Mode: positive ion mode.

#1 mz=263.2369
79.0550	63	C6H7+
81.0705	371	C6H9+
83.0862	67	C6H11+
85.0653	37	C5H9O+
91.0548	85	C7H7+
93.0704	100	C7H9+
95.0861	416	C7H11+
97.0652	35	C6H9O+
97.1017	37	C7H13+
99.0811	29	C6H11O+
105.0703	84	C8H9+
107.0861	68	C8H11+
109.1017	251	C8H13+
111.0808	38	C7H11O+
119.0858	99	C9H11+
121.1015	159
123.1172	151	C9H15+
133.1015	147	C10H13+
135.1169	110	C10H15+
137.0959	22	C9H13O+
137.1326	67	C10H17+
137.9445	19
147.1168	119	C11H15+
149.1325	108	C11H17+
151.1482	41	C11H19+
161.1325	137	C12H17+
163.1484	97	C12H19+
165.1640	55	C12H21+ (loss of C6H10O)
175.1490	86	C13H19+ (loss of C5H12O)
177.1629	31
179.1793	26	C13H23+ (loss of C5H8O)
189.1640	30	C14H21+ (loss of C4H10O)
203.1799	19
219.2101	20
245.2265	532	C18H29+ (loss of H2O)
263.2372	999	C18H31O+ precursor
Identity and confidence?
Ion formula C18H31O+; adduct and structure open. May be an in-source fragment. Retention time: 7.2 min.

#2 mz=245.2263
79.0549	42	C6H7+
81.0706	138	C6H9+
83.0862	32	C6H11+
91.0548	109	C7H7+
93.0704	121	C7H9+
95.0860	145	C7H11+
97.1015	26	C7H13+
105.0706	108	C8H9+
107.0861	95	C8H11+
109.1015	56	C8H13+
119.0859	149	C9H11+
121.1013	139
123.1171	57	C9H15+
133.1013	216	C10H13+
135.1170	81	C10H15+
137.1326	18	C10H17+
147.1170	205	C11H15+ (loss of C7H14)
149.1324	79	C11H17+ (loss of C7H12)
161.1326	219	C12H17+ (loss of C6H12)
162.9072	31
163.1483	112	C12H19+ (loss of C6H10)
175.1482	118	C13H19+ (loss of C5H10)
177.1639	30	C13H21+ (loss of C5H8)
189.1648	85	C14H21+ (loss of C4H8)
203.1791	28	C15H23+ (loss of C3H6)
217.1942	21
245.2266	999	C18H29+ precursor
Which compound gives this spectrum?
Ion formula C18H29+; adduct and structure open. Retention time: 7.2 min.

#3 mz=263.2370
77.0628	33
79.0547	52	C6H7+
81.0705	401	C6H9+
83.0862	102	C6H11+
86.1093	34
91.0547	83	C7H7+
93.0706	114	C7H9+
95.0861	428	C7H11+
97.1016	63	C7H13+
103.0770	42
105.0702	114	C8H9+
107.0860	109	C8H11+
109.1016	303	C8H13+
119.0860	134	C9H11+
121.1015	163
123.1172	142	C9H15+
133.1015	152	C10H13+
135.1171	138	C10H15+
137.1331	74	C10H17+
147.1169	135	C11H15+
149.1329	123	C11H17+
161.1328	130	C12H17+
163.1485	146	C12H19+
165.1638	69	C12H21+ (loss of C6H10O)
175.1484	85	C13H19+ (loss of C5H12O)
179.1797	44	C13H23+ (loss of C5H8O)
189.1636	53	C14H21+ (loss of C4H10O)
197.1619	36
203.1785	42
219.2110	41	C16H27+ (loss of C2H4O)
234.7654	35
243.0522	41
245.2264	583	C18H29+ (loss of H2O)
263.2373	999	C18H31O+ precursor
Best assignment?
Ion formula C18H31O+; adduct and structure open. May be an in-source fragment. Retention time: 7.3 min.

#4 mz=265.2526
79.0549	49	C6H7+
81.0706	212	C6H9+
83.0862	209	C6H11+
85.0657	15	C5H9O+
85.1018	10
93.0704	100	C7H9+
95.0861	299	C7H11+
97.0654	22	C6H9O+
97.1017	181	C7H13+
99.0809	12	C6H11O+
107.0859	83	C8H11+
109.1016	148	C8H13+
111.0808	27	C7H11O+
111.1172	91	C8H15+
113.0957	12	C7H13O+
121.1015	243
123.1171	70	C9H15+
125.0964	18	C8H13O+
125.1324	11
135.1170	249	C10H15+
137.1323	30	C10H17+
139.1118	23	C9H15O+
149.1326	119	C11H17+
151.1479	41	C11H19+
153.1275	46	C10H17O+
163.1482	36	C12H19+
165.1638	27	C12H21+
167.1438	11
177.1631	14
191.1793	10
247.2422	206	C18H31+ (loss of H2O)
265.2527	999	C18H33O+ precursor
What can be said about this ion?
Ion formula C18H33O+; adduct and structure open. Retention time: 7.3 min.

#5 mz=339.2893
79.0550	59	C6H7+
81.0706	210	C6H9+
83.0862	274	C6H11+
92.9325	27
93.0705	79	C7H9+
95.0861	239	C7H11+
97.0654	47	C6H9O+
97.1018	216	C7H13+
107.0860	71	C8H11+
109.1016	158	C8H13+
110.0478	28
111.0810	49	C7H11O+
111.1174	70	C8H15+
121.1013	207
123.1174	58	C9H15+
125.0965	31	C8H13O+
128.9862	28
135.1170	117	C10H15+
149.1329	59	C11H17+
161.0092	28
163.1487	60	C12H19+
165.1642	26	C12H21+
247.2415	40	C18H31+ (loss of C3H8O3)
265.2528	123	C18H33O+ (loss of C3H6O2)
339.2899	999	C21H39O3+ precursor
Annotation?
Ion formula C21H39O3+; adduct and structure open. Retention time: 7.4 min.

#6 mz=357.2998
79.0550	175
81.0705	743	C6H9+
83.0862	512	C6H11+
85.1018	160	C6H13+
93.0704	310	C7H9+
95.0861	825	C7H11+
97.0653	177	C6H9O+
97.1017	431	C7H13+
107.0860	351	C8H11+
109.1016	514	C8H13+
111.0809	97	C7H11O+
111.1172	141	C8H15+
113.0965	34
121.1014	926
123.1169	172	C9H15+
125.0965	51	C8H13O+
135.1170	844	C10H15+
137.1323	74	C10H17+
139.1118	61	C9H15O+
147.1167	36
149.1326	363	C11H17+
151.1481	112	C11H19+
153.1274	69	C10H17O+
161.1329	39
163.1480	207	C12H19+
165.1274	36
165.1642	120	C12H21+
177.1639	116	C13H21+
191.1798	87	C14H23+
247.2421	748	C18H31+
265.2528	999	C18H33O+ (loss of C3H8O3)
277.2162	107
294.2454	41
309.2438	39
321.2570	40
339.2896	844	C21H39O3+ (loss of H2O)
Annotation?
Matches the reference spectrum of MG 18:1: C21H40O4, ion [M+H]+. Retention time: 7.4 min.

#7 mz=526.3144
81.0705	49
83.0862	34
85.1018	51
88.0399	465
95.0860	72	C7H11+
97.1017	37	C7H13+
98.9847	97	H4O4P+
106.0503	226	C3H8NO3+
109.1016	51	C8H13+
123.1176	22	C9H15+
155.0105	298	C3H8O5P+
173.0213	59	C3H10O6P+
341.3052	999	C21H41O3+
354.3005	103	C21H40NO3+
421.2724	164	C21H42O6P+
What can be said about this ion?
Level 3: C24H48NO9P | [M+H]+ | LPS 18:0 or isomer. Retention time: 7.4 min.

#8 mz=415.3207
81.0706	82	C6H9+
83.0862	34
95.0861	107	C7H11+
97.1019	20
104.0531	27
107.0859	29
109.1016	50	C8H13+
121.0648	29
121.1013	38
123.1176	46	C9H15+
133.0322	25
135.1171	54	C10H15+
137.0598	606	C8H9O2+
147.0803	23
149.0961	39
149.1329	47	C11H17+
150.0585	37
151.0755	65	C9H11O2+
161.0968	55	C11H13O+
163.0756	316	C10H11O2+
163.1481	28
165.0903	20
175.1119	69	C12H15O+
177.0912	999	C11H13O2+
177.1633	23
189.1280	26
190.1295	22
191.1069	445	C12H15O2+
205.1228	40	C13H17O2+
397.3083	52
415.3171	152	C27H43O3+ precursor
What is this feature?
Ion formula C27H43O3+; adduct and structure open. Retention time: 7.5 min.

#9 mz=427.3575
81.0706	67	C6H9+
83.0863	88	C6H11+
95.0859	67	C7H11+
97.1017	57	C7H13+
109.1018	47	C8H13+
111.1171	22
123.1171	27
137.0962	27
149.0964	73	C10H13O+
163.1115	50	C11H15O+
165.0911	999	C10H13O2+
175.1120	27
177.0914	53	C11H13O2+
179.1064	20
191.1062	62	C12H15O2+
203.1067	61	C13H15O2+
203.1441	25
205.1224	138	C13H17O2+
219.1376	38
231.1392	22
345.2072	54
345.2782	24
427.3573	130	C29H47O2+ precursor
Annotation?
Ion formula C29H47O2+; adduct and structure open. Retention time: 7.6 min.
Chance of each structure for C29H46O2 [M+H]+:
  0.48 CC(C)=CCCC(C)=CCCC(C)CCCC1(C)CCc2c(C)c(O)c(C)c(C)c2O1
  0.52 not listed

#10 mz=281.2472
79.0548	294	C6H7+
81.0706	999	C6H9+
83.0498	54	C5H7O+
83.0862	323	C6H11+
85.0655	104	C5H9O+
91.0548	134	C7H7+
93.0705	123	C7H9+
95.0861	514	C7H11+
97.1017	249	C7H13+
105.0705	104	C8H9+
107.0860	539	C8H11+
109.1017	340	C8H13+
111.1171	103	C8H15+
119.0859	153	C9H11+
121.1014	183
123.1171	464	C9H15+
125.0965	42	C8H13O+
133.1014	317	C10H13+
135.1170	137	C10H15+
137.1326	58	C10H17+
141.1275	589	C9H17O+
147.1172	119	C11H15+
149.1327	100	C11H17+
151.1118	112	C10H15O+
161.1327	151
163.1483	80	C12H19+
165.1276	48	C11H17O+
171.8396	33
175.1486	73
179.1439	46	C12H19O+
179.1804	45	C13H23+
189.1635	40
245.2268	402	C18H29+ (loss of 2 H2O)
248.8707	39
263.2374	237	C18H31O+ (loss of H2O)
281.2475	278	C18H33O2+ precursor
Identity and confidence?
Ion formula C18H33O2+; adduct and structure open. Retention time: 7.7 min.

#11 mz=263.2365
79.0549	99	C6H7+
81.0706	399	C6H9+
83.0861	60	C6H11+
85.0656	56	C5H9O+
91.0550	83	C7H7+
93.0704	124	C7H9+
95.0862	429	C7H11+
97.1017	51	C7H13+
105.0703	123	C8H9+
107.0861	181	C8H11+
109.0650	40	C7H9O+
109.1015	202	C8H13+
119.0857	122	C9H11+
121.1013	197
123.0811	36	C8H11O+
123.1172	135	C9H15+
133.1012	178	C10H13+
135.1172	129	C10H15+
141.1274	83	C9H17O+
147.1168	105	C11H15+
149.1326	124	C11H17+
151.1478	34	C11H19+
161.1323	114	C12H17+
163.1484	102	C12H19+
175.1488	79	C13H19+ (loss of C5H12O)
179.1792	38	C13H23+ (loss of C5H8O)
245.2266	525	C18H29+ (loss of H2O)
263.2373	999	C18H31O+ precursor
What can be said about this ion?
Ion formula C18H31O+; adduct and structure open. Retention time: 7.7 min.

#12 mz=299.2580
79.0549	153	C6H7+
81.0705	999	C6H9+
83.0862	595	C6H11+
91.0548	94	C7H7+
93.0704	104	C7H9+
95.0861	568	C7H11+
97.1017	753	C7H13+
105.0703	111	C8H9+
107.0860	327	C8H11+
109.1016	475	C8H13+
111.1172	372	C8H15+
119.0859	167	C9H11+
121.1015	184
123.1171	597	C9H15+
125.1329	120	C9H17+
133.1014	280	C10H13+
135.1169	138	C10H15+
137.0965	83	C9H13O+
137.1327	116	C10H17+
141.1275	845	C9H17O+
147.1169	214	C11H15+
149.1328	148	C11H17+
151.1119	112	C10H15O+
161.1326	194	C12H17+
163.1482	159	C12H19+
165.1276	121
175.1484	150
179.1434	125
179.1797	102	C13H23+
189.1639	94
193.1585	96
245.2266	511	C18H29+ (loss of 3 H2O)
253.2529	247	C17H33O+ (loss of CH2O2)
263.2372	411	C18H31O+ (loss of 2 H2O)
281.2478	208	C18H33O2+ (loss of H2O)
299.2580	596	C18H35O3+ precursor
Which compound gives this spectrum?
Ion formula C18H35O3+; adduct and structure open. Retention time: 7.7 min.

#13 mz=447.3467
95.0862	33
151.0755	999	C9H11O2+
165.0911	37
166.0947	41
167.0703	39
175.1122	35
177.0913	78	C11H13O2+
189.1279	31
191.1068	476	C12H15O2+
205.1225	119	C13H17O2+
411.3261	20
429.3340	109
447.3452	56	C28H47O4+ precursor
What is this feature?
Ion formula C28H47O4+; adduct and structure open. Retention time: 7.8 min.

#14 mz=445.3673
81.0705	76	C6H9+
83.0862	100	C6H11+
91.8641	21
93.0706	27
95.0862	50	C7H11+
97.1017	82	C7H13+
109.1015	30
111.1171	29
123.1169	40	C9H15+
135.1168	23
137.0967	36
149.0960	89	C10H13O+
151.0756	41	C9H11O2+
163.1118	62	C11H15O+
163.1495	25
165.0912	999	C10H13O2+
166.0949	55
175.1115	30
177.0912	73	C11H13O2+
191.1070	90	C12H15O2+
199.1119	36
201.1280	26
203.1068	39
203.1439	40	C14H19O+
205.1227	142	C13H17O2+
219.1384	39
231.1387	50	C15H19O2+
245.1522	22
259.1689	21
359.0288	32
427.3571	188	C29H47O2+ (loss of H2O)
What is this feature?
Ion formula C29H49O3+; adduct and structure open. Retention time: 7.9 min.

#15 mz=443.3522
81.0705	81	C6H9+
83.0862	32
95.0861	73	C7H11+
109.1018	80	C8H13+
123.1169	35
135.1168	21
137.1327	32
149.0963	94	C10H13O+
163.1118	42	C11H15O+
165.0912	999	C10H13O2+
175.1119	23
177.0916	77	C11H13O2+
179.0710	23
191.1062	74	C12H15O2+
205.1225	194	C13H17O2+
415.3165	29
425.3426	32
443.3521	145	C29H47O3+ precursor
What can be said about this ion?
Ion formula C29H47O3+; adduct and structure open. Likely class: Prenol lipids. Retention time: 7.9 min.

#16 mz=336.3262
79.0549	98	C6H7+
81.0706	647	C6H9+
83.0863	475	C6H11+
85.1019	80	C6H13+
90.9776	61
91.0552	62	C7H7+
93.0702	129	C7H9+
95.0861	734	C7H11+
97.1018	368	C7H13+
100.0763	142	C5H10NO+
105.0702	69	C8H9+
107.0862	163	C8H11+
109.1018	563	C8H13+
111.1170	139	C8H15+
114.0918	102	C6H12NO+
119.0856	94	C9H11+
121.1015	192
123.1172	279	C9H15+
128.1071	119	C7H14NO+
133.1013	89	C10H13+
135.1169	187	C10H15+
137.1327	85	C10H17+
139.1118	72	C9H15O+
147.1168	138	C11H15+
149.1328	122	C11H17+
151.1483	70	C11H19+
158.9648	70
161.1330	110	C12H17+
163.1485	77	C12H19+
175.1487	93	C13H19+
205.1955	62	C15H25+
235.2054	66	C16H27O+
301.2893	340	C22H37+ (loss of H2O + NH3)
317.1551	80
319.3000	999	C22H39O+ (loss of NH3)
336.3256	518	C22H42NO+ precursor
Best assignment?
Likely formula C22H41NO ([M+H]+, ion C22H42NO+). Retention time: 8.0 min.

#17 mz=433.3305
137.0965	29
151.0756	128	C9H11O2+
164.0835	30
165.0912	999	C10H13O2+
166.0946	33
191.1072	27
205.1227	21
401.3027	24
433.3274	109	C27H45O4+ precursor
Best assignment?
Ion formula probably C27H45O4+. Retention time: 8.1 min.

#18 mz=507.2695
83.0861	16
85.1022	24	C6H13+
95.0860	39	C7H11+
109.1016	19
115.0369	16
120.9668	13
165.0912	14
176.9925	255	C3H7NaO5P+
195.0031	578	C3H9NaO6P+
269.0408	51	C6H15NaO8P+
313.2738	371	C19H37O3+
353.2645	34
410.6995	12
415.2222	121	C19H37NaO6P+ (loss of C3H8O3)
433.2334	37	C19H39NaO7P+ (loss of C3H6O2)
489.2598	87	C22H43NaO8P+ (loss of H2O)
507.2695	999	C22H45NaO9P+ precursor
What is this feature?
Lipid LPG 16:0 (C22H45O9P, [M+Na]+); chains and positions are not fixed. Retention time: 8.2 min.

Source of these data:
Source: Mus musculus
Instrument: Q Exactive
Material: feces
Extract: methanol-water (4:1)
Time: day 4
Health: healthy
Method: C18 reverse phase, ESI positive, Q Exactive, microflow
Treatment: normal diet (control)
Data set: 09182020 Mouse diet study microflow
Tags: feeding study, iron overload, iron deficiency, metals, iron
